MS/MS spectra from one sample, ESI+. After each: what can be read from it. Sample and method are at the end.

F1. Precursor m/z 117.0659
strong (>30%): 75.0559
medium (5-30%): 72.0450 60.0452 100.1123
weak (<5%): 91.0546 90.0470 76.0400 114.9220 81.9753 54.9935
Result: Likely formula C4H8N2O2 ([M+H]+, ion C4H9N2O2+). Confidence 0.96. Retention 6.7 min.
Peak assignments: m/z 76.0400 C2H6NO2+; m/z 75.0559 C2H7N2O+; m/z 72.0450 C3H6NO+; m/z 60.0452 C2H6NO+
Possible structures for C4H8N2O2 [M+H]+ (probability): N-Acetylglycinamide, CC(=O)NCC(N)=O, p=0.15; CC(=O)NNC(C)=O, p=0.13; not listed, p=0.72

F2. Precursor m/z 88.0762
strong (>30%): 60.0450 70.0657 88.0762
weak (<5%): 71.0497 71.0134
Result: Likely formula C4H9NO ([M+H]+, ion C4H10NO+). Confidence 0.91. Retention 7.7 min.
Peak assignments: m/z 88.0762 precursor; m/z 71.0497 C4H7O+; m/z 70.0657 C4H8N+; m/z 60.0450 C2H6NO+
Possible structures for C4H9NO [M+H]+ (probability): N-ethylacetamide, CCNC(C)=O, p=0.40; 3-methylazetidin-2-ol, CC1CNC1O, p=0.06; 1-methylazetidin-2-ol, CN1CCC1O, p=0.06; 2-methylazetidin-2-ol, CC1(O)CCN1, p=0.04; not listed, p=0.44

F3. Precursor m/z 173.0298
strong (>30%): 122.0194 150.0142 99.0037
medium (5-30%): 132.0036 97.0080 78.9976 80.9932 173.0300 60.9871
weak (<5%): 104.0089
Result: No annotation. Retention 7.1 min.

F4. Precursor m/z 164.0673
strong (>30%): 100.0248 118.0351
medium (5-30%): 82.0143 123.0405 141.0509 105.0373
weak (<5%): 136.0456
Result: Not annotated. Retention 7.8 min.

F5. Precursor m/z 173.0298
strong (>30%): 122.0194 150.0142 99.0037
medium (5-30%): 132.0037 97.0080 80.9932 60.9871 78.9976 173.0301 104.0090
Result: No annotation. Retention 7.6 min.

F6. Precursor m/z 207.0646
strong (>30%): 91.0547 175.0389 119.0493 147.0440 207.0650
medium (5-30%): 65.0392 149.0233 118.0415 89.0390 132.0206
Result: Ion formula C11H11O4+; adduct and structure open. Confidence 1.00. Retention 7.6 min.
Peak assignments: m/z 207.0650 precursor; m/z 175.0389 C10H7O3+; m/z 149.0233 C8H5O3+; m/z 147.0440 C9H7O2+; m/z 119.0493 C8H7O+; m/z 118.0415 C8H6O+•; m/z 91.0547 C7H7+; m/z 89.0390 C7H5+; m/z 65.0392 C5H5+

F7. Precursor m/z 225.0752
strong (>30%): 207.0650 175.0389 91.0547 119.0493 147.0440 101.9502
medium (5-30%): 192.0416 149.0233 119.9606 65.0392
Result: Putatively Sinapic acid (C11H12O5, [M+H]+): c1c(C=CC(=O)O)cc(OC)c(O)c1OC No standard was run, so an isomer is possible. Retention 7.6 min.
Peak assignments: m/z 207.0650 C11H11O4+; m/z 192.0416 C10H8O4+•; m/z 175.0389 C10H7O3+; m/z 149.0233 C8H5O3+; m/z 147.0440 C9H7O2+ coumaroyl acylium; m/z 119.0493 C8H7O+; m/z 91.0547 C7H7+ benzyl/tropylium; m/z 65.0392 C5H5+

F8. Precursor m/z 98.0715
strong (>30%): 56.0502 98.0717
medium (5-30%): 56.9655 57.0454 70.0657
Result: Likely formula C4H7N3 ([M+H]+, ion C4H8N3+). Confidence 0.90. Retention 7.9 min.
Peak assignments: m/z 98.0717 precursor; m/z 57.0454 C2H5N2+; m/z 56.0502 C3H6N+

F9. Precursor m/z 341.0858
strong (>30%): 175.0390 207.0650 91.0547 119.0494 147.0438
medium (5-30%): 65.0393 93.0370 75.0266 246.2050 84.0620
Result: Formula C15H16O9, ion [M+H]+. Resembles Sinapoyl malate (c1(OC)cc(C=CC(=O)OC(CC(=O)O)C(=O)O)cc(OC)c1O) but not peak for peak; possibly an isomer. Retention 7.6 min.
Peak assignments: m/z 207.0650 C11H11O4+; m/z 175.0390 C10H7O3+; m/z 147.0438 C9H7O2+; m/z 119.0494 C8H7O+; m/z 91.0547 C7H7+; m/z 65.0393 C5H5+

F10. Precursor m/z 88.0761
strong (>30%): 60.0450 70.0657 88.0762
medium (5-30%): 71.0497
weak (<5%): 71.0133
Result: Likely formula C4H9NO ([M+H]+, ion C4H10NO+). Confidence 0.91. Retention 7.5 min.
Peak assignments: m/z 88.0762 precursor; m/z 71.0497 C4H7O+; m/z 70.0657 C4H8N+; m/z 60.0450 C2H6NO+
Possible structures for C4H9NO [M+H]+ (probability): N-ethylacetamide, CCNC(C)=O, p=0.41; 3-methylazetidin-2-ol, CC1CNC1O, p=0.06; 1-methylazetidin-2-ol, CN1CCC1O, p=0.06; 2-methylazetidin-2-ol, CC1(O)CCN1, p=0.04; not listed, p=0.43

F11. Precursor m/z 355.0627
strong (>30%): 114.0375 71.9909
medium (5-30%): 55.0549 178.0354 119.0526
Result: No annotation. Retention 7.8 min.

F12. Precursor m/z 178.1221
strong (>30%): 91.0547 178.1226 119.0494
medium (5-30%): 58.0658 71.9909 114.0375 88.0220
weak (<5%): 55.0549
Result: Ion formula C11H16NO+; adduct and structure open. Confidence 1.00. Retention 7.7 min.
Peak assignments: m/z 178.1226 precursor; m/z 119.0494 C8H7O+; m/z 91.0547 C7H7+; m/z 58.0658 C3H8N+; m/z 55.0549 C4H7+
Possible structures for C11H16NO [M]+ (probability): trimethyl-(2-oxo-1-phenylethyl)azanium, C[N+](C)(C)C(C=O)c1ccccc1, p=0.09; (4-formylphenyl)methyl-trimethylazanium, C[N+](C)(C)Cc1ccc(C=O)cc1, p=0.09; trimethyl(phenacyl)azanium, C[N+](C)(C)CC(=O)c1ccccc1, p=0.07; not listed, p=0.75

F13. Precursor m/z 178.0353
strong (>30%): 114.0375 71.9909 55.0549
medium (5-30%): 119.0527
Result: [M+H]+ of sulforaphane (C6H11NOS2); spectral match. CS(=O)CCCCN=C=S. Retention 7.8 min.
Peak assignments: m/z 119.0527 C5H11OS+; m/z 114.0375 C5H8NS+; m/z 71.9909 C2H2NS+; m/z 55.0549 C4H7+

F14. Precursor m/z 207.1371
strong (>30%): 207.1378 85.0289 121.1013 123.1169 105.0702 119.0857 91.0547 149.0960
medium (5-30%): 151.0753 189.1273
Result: Ion formula C13H19O2+; adduct and structure open. Confidence 0.99. Retention 7.0 min.
Peak assignments: m/z 207.1378 precursor; m/z 189.1273 C13H17O+; m/z 151.0753 C9H11O2+; m/z 149.0960 C10H13O+; m/z 123.1169 C9H15+; m/z 121.1013 C9H13+; m/z 119.0857 C9H11+; m/z 105.0702 C8H9+; m/z 91.0547 C7H7+; m/z 85.0289 C4H5O2+

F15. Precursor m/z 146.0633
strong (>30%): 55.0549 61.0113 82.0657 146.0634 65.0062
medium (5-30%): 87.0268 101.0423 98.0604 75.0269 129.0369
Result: Ion formula C6H12NOS+; adduct and structure open. Likely class: Sulfoxides. Confidence 1.00. Retention 7.8 min.
Peak assignments: m/z 146.0634 precursor; m/z 129.0369 C6H9OS+; m/z 101.0423 C5H9S+; m/z 98.0604 C5H8NO+; m/z 87.0268 C4H7S+; m/z 82.0657 C5H8N+; m/z 75.0269 C3H7S+; m/z 65.0062 CH5OS+; m/z 61.0113 C2H5S+; m/z 55.0549 C4H7+

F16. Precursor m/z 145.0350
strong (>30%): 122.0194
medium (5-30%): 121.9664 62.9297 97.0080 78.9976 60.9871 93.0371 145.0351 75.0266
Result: No annotation. Retention 7.8 min.

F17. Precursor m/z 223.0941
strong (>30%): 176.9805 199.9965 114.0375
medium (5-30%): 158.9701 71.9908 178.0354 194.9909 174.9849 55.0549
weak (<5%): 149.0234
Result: Unassigned. Retention 7.8 min.

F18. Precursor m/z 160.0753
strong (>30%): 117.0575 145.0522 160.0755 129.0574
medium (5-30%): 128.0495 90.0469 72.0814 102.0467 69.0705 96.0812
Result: Ion formula C10H10NO+; adduct and structure open. Confidence 1.00. Retention 7.3 min.
Peak assignments: m/z 160.0755 precursor; m/z 145.0522 C9H7NO+•; m/z 129.0574 C9H7N+•; m/z 128.0495 C9H6N+; m/z 117.0575 C8H7N+•; m/z 90.0469 C7H6+•

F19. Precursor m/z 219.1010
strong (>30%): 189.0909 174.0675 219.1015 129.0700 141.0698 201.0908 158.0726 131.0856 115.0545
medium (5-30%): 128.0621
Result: Ion formula C13H15O3+; adduct and structure open. Confidence 1.00. Retention 6.9 min.
Peak assignments: m/z 219.1015 precursor; m/z 201.0908 C13H13O2+; m/z 189.0909 C12H13O2+; m/z 174.0675 C11H10O2+•; m/z 158.0726 C11H10O+•; m/z 141.0698 C11H9+; m/z 131.0856 C10H11+; m/z 129.0700 C10H9+; m/z 128.0621 C10H8+•; m/z 115.0545 C9H7+

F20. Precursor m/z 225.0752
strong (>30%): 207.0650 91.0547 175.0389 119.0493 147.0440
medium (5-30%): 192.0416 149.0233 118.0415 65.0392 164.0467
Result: [M+H]+ of Sinapic acid (C11H12O5); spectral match. COc1cc(C=CC(=O)O)cc(OC)c1O. Retention 7.4 min.
Peak assignments: m/z 207.0650 C11H11O4+; m/z 192.0416 C10H8O4+•; m/z 175.0389 C10H7O3+; m/z 149.0233 C8H5O3+; m/z 147.0440 C9H7O2+ coumaroyl acylium; m/z 119.0493 C8H7O+; m/z 118.0415 C8H6O+•; m/z 91.0547 C7H7+ benzyl/tropylium; m/z 65.0392 C5H5+

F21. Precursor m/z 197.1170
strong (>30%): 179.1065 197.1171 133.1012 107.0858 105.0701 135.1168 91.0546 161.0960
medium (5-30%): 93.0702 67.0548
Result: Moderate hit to Loliolide, CC1(C)CC(O)CC2(C)OC(=O)C=C12; C11H16O3 as [M+H]+. The formula is firmer than the structure. Retention 7.6 min.
Peak assignments: m/z 197.1171 precursor; m/z 179.1065 C11H15O2+; m/z 161.0960 C11H13O+; m/z 135.1168 C10H15+; m/z 133.1012 C10H13+; m/z 107.0858 C8H11+; m/z 105.0701 C8H9+; m/z 93.0702 C7H9+; m/z 91.0546 C7H7+

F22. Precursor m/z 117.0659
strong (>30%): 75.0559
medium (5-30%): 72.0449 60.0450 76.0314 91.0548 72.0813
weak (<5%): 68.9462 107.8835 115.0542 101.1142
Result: Likely formula C4H8N2O2 ([M+H]+, ion C4H9N2O2+). Confidence 0.95. Retention 7.5 min.
Peak assignments: m/z 75.0559 C2H7N2O+; m/z 72.0449 C3H6NO+; m/z 60.0450 C2H6NO+
Possible structures for C4H8N2O2 [M+H]+ (probability): N-Acetylglycinamide, CC(=O)NCC(N)=O, p=0.14; CC(=O)NNC(C)=O, p=0.13; not listed, p=0.73

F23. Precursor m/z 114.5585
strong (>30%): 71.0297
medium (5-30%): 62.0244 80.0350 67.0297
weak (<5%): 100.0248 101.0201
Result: Unknown. Retention 7.4 min.

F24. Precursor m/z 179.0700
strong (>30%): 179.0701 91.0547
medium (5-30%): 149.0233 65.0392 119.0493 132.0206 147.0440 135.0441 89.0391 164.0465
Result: Level 3: related to the [M+H]+ ion of Citropten, COc1cc(OC)c2ccc(=O)oc2c1, with -CO (-27.9949 Da). That gives C10H10O3 ([M+H]+). Treat the relationship as a lead only. Retention 7.5 min.
Peak assignments: m/z 179.0701 precursor; m/z 164.0465 C9H8O3+•; m/z 149.0233 C8H5O3+; m/z 147.0440 C9H7O2+; m/z 135.0441 C8H7O2+; m/z 119.0493 C8H7O+; m/z 91.0547 C7H7+; m/z 89.0391 C7H5+; m/z 65.0392 C5H5+

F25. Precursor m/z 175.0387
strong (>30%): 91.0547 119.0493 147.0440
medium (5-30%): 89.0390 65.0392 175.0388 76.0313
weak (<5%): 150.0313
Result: Ion formula C10H7O3+; adduct and structure open. Possibly formed in the source. Confidence 1.00. Retention 7.6 min.
Peak assignments: m/z 175.0388 precursor; m/z 147.0440 C9H7O2+; m/z 119.0493 C8H7O+; m/z 91.0547 C7H7+; m/z 89.0390 C7H5+

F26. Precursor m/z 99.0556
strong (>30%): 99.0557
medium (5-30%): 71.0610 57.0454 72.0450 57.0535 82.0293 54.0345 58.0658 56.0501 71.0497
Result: Ion formula C4H7N2O+; adduct and structure open. Confidence 0.92. Retention 7.4 min.
Peak assignments: m/z 99.0557 precursor; m/z 82.0293 C4H4NO+; m/z 72.0450 C3H6NO+; m/z 71.0610 C3H7N2+; m/z 57.0454 C2H5N2+; m/z 56.0501 C3H6N+; m/z 54.0345 C3H4N+

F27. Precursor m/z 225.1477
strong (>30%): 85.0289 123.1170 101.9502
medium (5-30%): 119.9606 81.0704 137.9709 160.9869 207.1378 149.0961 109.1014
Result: Likely formula C13H20O3 ([M+H]+, ion C13H21O3+). Confidence 0.97. Retention 7.0 min.
Peak assignments: m/z 207.1378 C13H19O2+; m/z 149.0961 C10H13O+; m/z 123.1170 C9H15+; m/z 109.1014 C8H13+; m/z 85.0289 C4H5O2+; m/z 81.0704 C6H9+

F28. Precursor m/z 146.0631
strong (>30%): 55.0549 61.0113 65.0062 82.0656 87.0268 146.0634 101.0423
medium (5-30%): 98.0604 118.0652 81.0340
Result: Ion formula C6H12NOS+; adduct and structure open. Confidence 1.00. Retention 7.5 min.
Peak assignments: m/z 146.0634 precursor; m/z 101.0423 C5H9S+; m/z 98.0604 C5H8NO+; m/z 87.0268 C4H7S+; m/z 82.0656 C5H8N+; m/z 81.0340 C5H5O+; m/z 65.0062 CH5OS+; m/z 61.0113 C2H5S+; m/z 55.0549 C4H7+

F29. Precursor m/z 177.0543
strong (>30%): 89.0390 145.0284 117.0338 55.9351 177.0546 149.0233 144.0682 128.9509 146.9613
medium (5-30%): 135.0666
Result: Ion formula C10H9O3+; adduct and structure open. Confidence 1.00. Retention 7.4 min.
Peak assignments: m/z 177.0546 precursor; m/z 149.0233 C8H5O3+; m/z 145.0284 C9H5O2+; m/z 117.0338 C8H5O+; m/z 89.0390 C7H5+

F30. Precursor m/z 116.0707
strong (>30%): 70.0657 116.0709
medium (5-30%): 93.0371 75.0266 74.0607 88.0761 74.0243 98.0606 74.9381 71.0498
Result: Ion formula C5H10NO2+; adduct and structure open. Confidence 0.99. Retention 7.1 min.
Peak assignments: m/z 116.0709 precursor; m/z 98.0606 C5H8NO+; m/z 88.0761 C4H10NO+; m/z 74.0607 C3H8NO+; m/z 74.0243 C2H4NO2+; m/z 71.0498 C4H7O+; m/z 70.0657 C4H8N+

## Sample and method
Source: Arabidopsis thaliana
MS platform: Q Exactive
Treatment: wounding
Genotype: wild type (Col)
Method: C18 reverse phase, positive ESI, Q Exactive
Extract: methanol-water (1:1)
Setting: far-red enriched light
Time: 0 h after wounding
Material: leaves
Dataset: Athaliana WT mutant 0-6h positive mode
